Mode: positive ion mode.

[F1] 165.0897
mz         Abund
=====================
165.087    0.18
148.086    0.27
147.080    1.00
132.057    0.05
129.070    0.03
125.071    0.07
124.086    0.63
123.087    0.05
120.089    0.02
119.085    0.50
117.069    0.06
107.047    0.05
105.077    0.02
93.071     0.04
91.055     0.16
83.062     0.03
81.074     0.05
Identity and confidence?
Composition C10H13O2+; not identified further. Confidence 0.96. RT 17.2 min.
Peak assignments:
  147.080: C10H11O+ loss of H2O
  119.085: C9H11+ loss of CH2O2
  117.069: C9H9+ loss of CH4O2
  107.047: C7H7O+ loss of C3H6O
  91.055: C7H7+ loss of C3H6O2

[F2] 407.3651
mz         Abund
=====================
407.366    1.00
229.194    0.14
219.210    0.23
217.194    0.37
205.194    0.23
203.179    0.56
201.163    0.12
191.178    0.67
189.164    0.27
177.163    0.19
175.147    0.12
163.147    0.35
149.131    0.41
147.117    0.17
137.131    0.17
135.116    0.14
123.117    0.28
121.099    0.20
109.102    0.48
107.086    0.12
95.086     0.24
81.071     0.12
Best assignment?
Composition C30H47+; not identified further. Confidence 1.00. RT 17.0 min.
Peak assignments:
  407.366: precursor
  229.194: C17H25+ loss of C13H22
  219.210: C16H27+ loss of C14H20
  217.194: C16H25+ loss of C14H22
  205.194: C15H25+
  203.179: C15H23+
  201.163: C15H21+
  191.178: C14H23+
  189.164: C14H21+
  177.163: C13H21+
  175.147: C13H19+
  163.147: C12H19+
  149.131: C11H17+
  147.117: C11H15+
  137.131: C10H17+
  135.116: C10H15+
  123.117: C9H15+
  121.099: C9H13+
  109.102: C8H13+
  107.086: C8H11+
  95.086: C7H11+
  81.071: C6H9+

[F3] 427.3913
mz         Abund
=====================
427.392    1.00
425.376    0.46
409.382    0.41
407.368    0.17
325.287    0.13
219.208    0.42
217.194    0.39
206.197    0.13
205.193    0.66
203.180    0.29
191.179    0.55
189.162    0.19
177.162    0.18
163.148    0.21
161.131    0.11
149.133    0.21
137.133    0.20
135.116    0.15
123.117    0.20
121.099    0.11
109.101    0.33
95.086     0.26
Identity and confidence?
Composition C30H51O+; not identified further. Confidence 1.00. RT 17.2 min.
Peak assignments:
  427.392: precursor
  409.382: C30H49+ loss of H2O
  325.287: C24H37+ loss of C6H14O
  219.208: C16H27+
  217.194: C16H25+
  205.193: C15H25+
  203.180: C15H23+
  191.179: C14H23+
  189.162: C14H21+
  177.162: C13H21+
  163.148: C12H19+
  161.131: C12H17+
  149.133: C11H17+
  137.133: C10H17+
  135.116: C10H15+
  123.117: C9H15+
  109.101: C8H13+
  95.086: C7H11+

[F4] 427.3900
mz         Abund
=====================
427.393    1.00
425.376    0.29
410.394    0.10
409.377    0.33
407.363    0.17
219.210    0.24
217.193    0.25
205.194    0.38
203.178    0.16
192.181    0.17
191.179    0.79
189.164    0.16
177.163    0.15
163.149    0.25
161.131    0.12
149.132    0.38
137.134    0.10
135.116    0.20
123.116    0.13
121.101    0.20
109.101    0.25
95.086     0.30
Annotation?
Likely formula C30H50O ([M+H]+, ion C30H51O+). Confidence 0.85. RT 17.1 min.
Peak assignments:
  427.393: precursor
  409.377: C30H49+ loss of H2O
  219.210: C16H27+
  217.193: C16H25+
  205.194: C15H25+
  203.178: C15H23+
  191.179: C14H23+
  189.164: C14H21+
  177.163: C13H21+
  163.149: C12H19+
  161.131: C12H17+
  149.132: C11H17+
  135.116: C10H15+
  123.116: C9H15+
  121.101: C9H13+
  109.101: C8H13+
  95.086: C7H11+

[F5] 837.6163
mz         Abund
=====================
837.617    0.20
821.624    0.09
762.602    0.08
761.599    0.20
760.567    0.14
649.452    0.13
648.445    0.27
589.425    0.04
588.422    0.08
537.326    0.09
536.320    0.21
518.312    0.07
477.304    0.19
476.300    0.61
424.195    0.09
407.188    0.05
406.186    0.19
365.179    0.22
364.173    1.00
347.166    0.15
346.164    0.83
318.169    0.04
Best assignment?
No confident match or formula. RT 17.0 min.

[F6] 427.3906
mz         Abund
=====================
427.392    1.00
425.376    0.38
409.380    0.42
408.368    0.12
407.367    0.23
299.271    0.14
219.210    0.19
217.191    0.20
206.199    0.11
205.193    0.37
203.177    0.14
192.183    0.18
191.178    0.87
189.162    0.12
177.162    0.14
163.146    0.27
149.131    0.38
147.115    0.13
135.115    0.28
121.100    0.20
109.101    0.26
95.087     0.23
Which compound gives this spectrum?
Composition C30H51O+; not identified further. Class: Prenol lipids. Confidence 1.00. RT 17.1 min.
Peak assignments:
  427.392: precursor
  409.380: C30H49+ loss of H2O
  299.271: C22H35+ loss of C8H16O
  219.210: C16H27+
  205.193: C15H25+
  203.177: C15H23+
  191.178: C14H23+
  189.162: C14H21+
  177.162: C13H21+
  149.131: C11H17+
  147.115: C11H15+
  135.115: C10H15+
  121.100: C9H13+
  109.101: C8H13+
  95.087: C7H11+

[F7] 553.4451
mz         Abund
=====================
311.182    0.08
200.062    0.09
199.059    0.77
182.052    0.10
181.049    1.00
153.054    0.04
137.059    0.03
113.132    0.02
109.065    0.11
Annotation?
Likely formula C33H60O6 ([M+H]+, ion C33H61O6+). Confidence 0.96. RT 17.2 min.
Peak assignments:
  311.182: C17H27O5+
  199.059: C9H11O5+
  181.049: C9H9O4+
  153.054: C8H9O3+
  109.065: C7H9O+
Structure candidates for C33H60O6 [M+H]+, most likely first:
  tris(2-ethylhexyl) cyclohexane-1,2,4-tricarboxylate, CCCCC(CC)COC(=O)C1CCC(C(=O)OCC(CC)CCCC)C(C(=O)OCC(CC)CCCC)C1, p=0.13
  tris(2-ethylhexyl) cyclohexane-1,2,3-tricarboxylate, CCCCC(CC)COC(=O)C1CCCC(C(=O)OCC(CC)CCCC)C1C(=O)OCC(CC)CCCC, p=0.13
  trioctyl cyclohexane-1,3,5-tricarboxylate, CCCCCCCCOC(=O)C1CC(C(=O)OCCCCCCCC)CC(C(=O)OCCCCCCCC)C1, p=0.06
  tris(2-ethylhexyl) cyclohexane-1,3,5-tricarboxylate, CCCCC(CC)COC(=O)C1CC(C(=O)OCC(CC)CCCC)CC(C(=O)OCC(CC)CCCC)C1, p=0.04
  tris(6-methylheptyl) cyclohexane-1,3,5-tricarboxylate, CC(C)CCCCCOC(=O)C1CC(C(=O)OCCCCCC(C)C)CC(C(=O)OCCCCCC(C)C)C1, p=0.03
  something else, p=0.61

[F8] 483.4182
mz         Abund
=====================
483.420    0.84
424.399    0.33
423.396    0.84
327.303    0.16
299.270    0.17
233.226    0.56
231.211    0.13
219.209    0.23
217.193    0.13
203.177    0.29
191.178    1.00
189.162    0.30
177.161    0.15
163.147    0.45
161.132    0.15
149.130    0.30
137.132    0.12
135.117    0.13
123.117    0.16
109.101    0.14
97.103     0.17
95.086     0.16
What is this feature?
Likely formula C33H54O2 ([M+H]+, ion C33H55O2+). Confidence 0.91. RT 17.2 min.
Peak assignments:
  483.420: precursor
  423.396: C31H51+ loss of C2H4O2
  327.303: C24H39+ loss of C9H16O2
  299.270: C22H35+ loss of C11H20O2
  233.226: C17H29+
  231.211: C17H27+
  219.209: C16H27+
  217.193: C16H25+
  203.177: C15H23+
  191.178: C14H23+
  189.162: C14H21+
  177.161: C13H21+
  163.147: C12H19+
  161.132: C12H17+
  149.130: C11H17+
  137.132: C10H17+
  135.117: C10H15+
  123.117: C9H15+
  109.101: C8H13+
  97.103: C7H13+
  95.086: C7H11+

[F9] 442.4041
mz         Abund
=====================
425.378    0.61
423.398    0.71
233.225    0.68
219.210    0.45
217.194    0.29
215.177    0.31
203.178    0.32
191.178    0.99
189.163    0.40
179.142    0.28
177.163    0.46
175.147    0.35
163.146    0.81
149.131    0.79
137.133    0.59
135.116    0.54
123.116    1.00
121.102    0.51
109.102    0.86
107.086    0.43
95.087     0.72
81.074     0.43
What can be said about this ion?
Composition C30H52NO+; not identified further. Confidence 1.00. RT 17.0 min.
Peak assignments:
  425.378: C30H49O+ loss of NH3
  233.225: C17H29+
  219.210: C16H27+
  217.194: C16H25+
  215.177: C16H23+
  203.178: C15H23+
  191.178: C14H23+
  189.163: C14H21+
  179.142: C12H19O+
  177.163: C13H21+
  175.147: C13H19+
  163.146: C12H19+
  149.131: C11H17+
  137.133: C10H17+
  135.116: C10H15+
  123.116: C9H15+
  121.102: C9H13+
  109.102: C8H13+
  107.086: C8H11+
  95.087: C7H11+

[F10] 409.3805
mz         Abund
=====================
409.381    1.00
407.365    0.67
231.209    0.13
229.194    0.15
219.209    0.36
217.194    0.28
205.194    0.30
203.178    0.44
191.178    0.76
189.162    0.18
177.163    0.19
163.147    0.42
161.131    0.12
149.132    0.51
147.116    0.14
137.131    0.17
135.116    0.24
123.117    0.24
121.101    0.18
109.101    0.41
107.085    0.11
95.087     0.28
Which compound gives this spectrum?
Composition C30H49+; not identified further. Confidence 1.00. RT 17.2 min.
Peak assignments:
  409.381: precursor
  231.209: C17H27+ loss of C13H22
  229.194: C17H25+ loss of C13H24
  219.209: C16H27+ loss of C14H22
  217.194: C16H25+ loss of C14H24
  205.194: C15H25+
  203.178: C15H23+
  191.178: C14H23+
  189.162: C14H21+
  177.163: C13H21+
  163.147: C12H19+
  161.131: C12H17+
  149.132: C11H17+
  147.116: C11H15+
  137.131: C10H17+
  135.116: C10H15+
  123.117: C9H15+
  121.101: C9H13+
  109.101: C8H13+
  107.085: C8H11+

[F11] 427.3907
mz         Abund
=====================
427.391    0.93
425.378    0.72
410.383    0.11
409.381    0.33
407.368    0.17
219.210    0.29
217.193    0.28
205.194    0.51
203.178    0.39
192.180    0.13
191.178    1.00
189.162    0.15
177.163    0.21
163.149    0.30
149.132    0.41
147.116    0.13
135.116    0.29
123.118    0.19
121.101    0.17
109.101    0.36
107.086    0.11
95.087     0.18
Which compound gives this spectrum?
Likely formula C30H50O ([M+H]+, ion C30H51O+). Confidence 0.85. RT 16.9 min.
Peak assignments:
  427.391: precursor
  409.381: C30H49+ loss of H2O
  219.210: C16H27+
  217.193: C16H25+
  205.194: C15H25+
  203.178: C15H23+
  191.178: C14H23+
  189.162: C14H21+
  177.163: C13H21+
  163.149: C12H19+
  149.132: C11H17+
  147.116: C11H15+
  135.116: C10H15+
  123.118: C9H15+
  121.101: C9H13+
  109.101: C8H13+
  107.086: C8H11+
  95.087: C7H11+

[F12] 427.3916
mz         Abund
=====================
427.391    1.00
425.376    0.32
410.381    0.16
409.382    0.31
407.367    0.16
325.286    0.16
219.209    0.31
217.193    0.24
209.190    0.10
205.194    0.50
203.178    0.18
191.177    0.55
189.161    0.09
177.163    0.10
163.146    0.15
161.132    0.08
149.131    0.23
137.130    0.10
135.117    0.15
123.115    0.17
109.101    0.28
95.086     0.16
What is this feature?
Composition C30H51O+; not identified further. Class: Prenol lipids. Confidence 1.00. RT 17.2 min.
Peak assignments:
  427.391: precursor
  409.382: C30H49+ loss of H2O
  325.286: C24H37+ loss of C6H14O
  219.209: C16H27+
  217.193: C16H25+
  209.190: C14H25O+
  205.194: C15H25+
  203.178: C15H23+
  191.177: C14H23+
  189.161: C14H21+
  177.163: C13H21+
  161.132: C12H17+
  149.131: C11H17+
  135.117: C10H15+
  123.115: C9H15+
  109.101: C8H13+
  95.086: C7H11+

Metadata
Source given for the study: eudicotyledons
Instrument: Maxis II q-TOF
Preparation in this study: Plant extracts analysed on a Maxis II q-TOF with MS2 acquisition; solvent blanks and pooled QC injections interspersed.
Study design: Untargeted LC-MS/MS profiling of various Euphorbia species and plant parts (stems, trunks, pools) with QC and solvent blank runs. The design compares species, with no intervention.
Material: main branch
Dataset: Various plant parts
Repository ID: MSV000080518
